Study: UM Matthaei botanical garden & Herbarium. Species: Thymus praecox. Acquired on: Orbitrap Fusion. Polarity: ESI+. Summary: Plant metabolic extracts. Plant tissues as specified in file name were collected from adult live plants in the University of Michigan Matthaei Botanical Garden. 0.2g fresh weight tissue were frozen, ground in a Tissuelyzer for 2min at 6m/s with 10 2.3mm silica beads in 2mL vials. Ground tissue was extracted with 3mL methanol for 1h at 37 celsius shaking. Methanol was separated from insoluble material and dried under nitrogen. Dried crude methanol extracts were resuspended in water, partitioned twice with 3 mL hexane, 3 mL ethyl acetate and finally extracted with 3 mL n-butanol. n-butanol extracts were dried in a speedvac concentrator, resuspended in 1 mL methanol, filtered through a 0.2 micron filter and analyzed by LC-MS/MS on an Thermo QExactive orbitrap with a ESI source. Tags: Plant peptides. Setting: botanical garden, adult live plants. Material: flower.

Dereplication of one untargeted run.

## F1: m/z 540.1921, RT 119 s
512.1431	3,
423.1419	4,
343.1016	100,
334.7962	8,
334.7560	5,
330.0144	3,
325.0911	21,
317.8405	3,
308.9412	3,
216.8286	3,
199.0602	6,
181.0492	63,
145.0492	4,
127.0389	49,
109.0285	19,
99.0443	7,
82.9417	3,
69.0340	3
Fragments: 343.1016 C15H19O9+, 181.0492 C9H9O4+. Ion C21H34NO15+, likely [M+NH4]+ of C21H30O15; structure open. Likely class: Tannins. Estimated probability 0.99.
Structure candidates for C21H30O15 [M+NH4]+, most likely first: 0.30 COc1cc(C(=O)OCC2OC(OC3(CO)OC(CO)C(O)C3O)C(O)C(O)C2O)cc(OC)c1O | 0.08 COc1cc(C(=O)OCC2OC(CO)(OC3OC(CO)C(O)C(O)C3O)C(O)C2O)cc(OC)c1O (in silico) | 0.62 none of these

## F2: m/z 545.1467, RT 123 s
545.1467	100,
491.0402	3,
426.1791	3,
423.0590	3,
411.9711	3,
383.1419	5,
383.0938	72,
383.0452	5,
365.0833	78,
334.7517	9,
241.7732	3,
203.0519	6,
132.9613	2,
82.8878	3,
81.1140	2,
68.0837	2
Assigned ions: 383.0938 C15H20NaO10+, 383.0452 C12H15O14+, 365.0833 C15H18NaO9+, 203.0519 C6H12NaO6+. Ion C21H30NaO15+, likely [M+Na]+ of C21H30O15; structure open. Estimated probability 0.97.
Structure candidates for C21H30O15 [M+Na]+, most likely first: 0.06 OCC1=CC(O)C2(OC3OC(CO)C(O)C(O)C3O)C=COC(OC3OC(CO)C(O)C(O)C3O)=C12 | 0.05 COc1cc(C(=O)OCC2OC(OC3(CO)OC(CO)C(O)C3O)C(O)C(O)C2O)cc(OC)c1O | 0.89 none of these

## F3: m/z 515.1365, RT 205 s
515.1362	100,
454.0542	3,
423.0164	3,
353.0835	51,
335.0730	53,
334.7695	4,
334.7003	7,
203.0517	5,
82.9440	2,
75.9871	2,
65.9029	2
Assigned ions: 353.0835 C14H18NaO9+, 335.0730 C14H16NaO8+, 203.0517 C6H12NaO6+. The ion is C20H28NaO14+. Estimated probability 0.99.
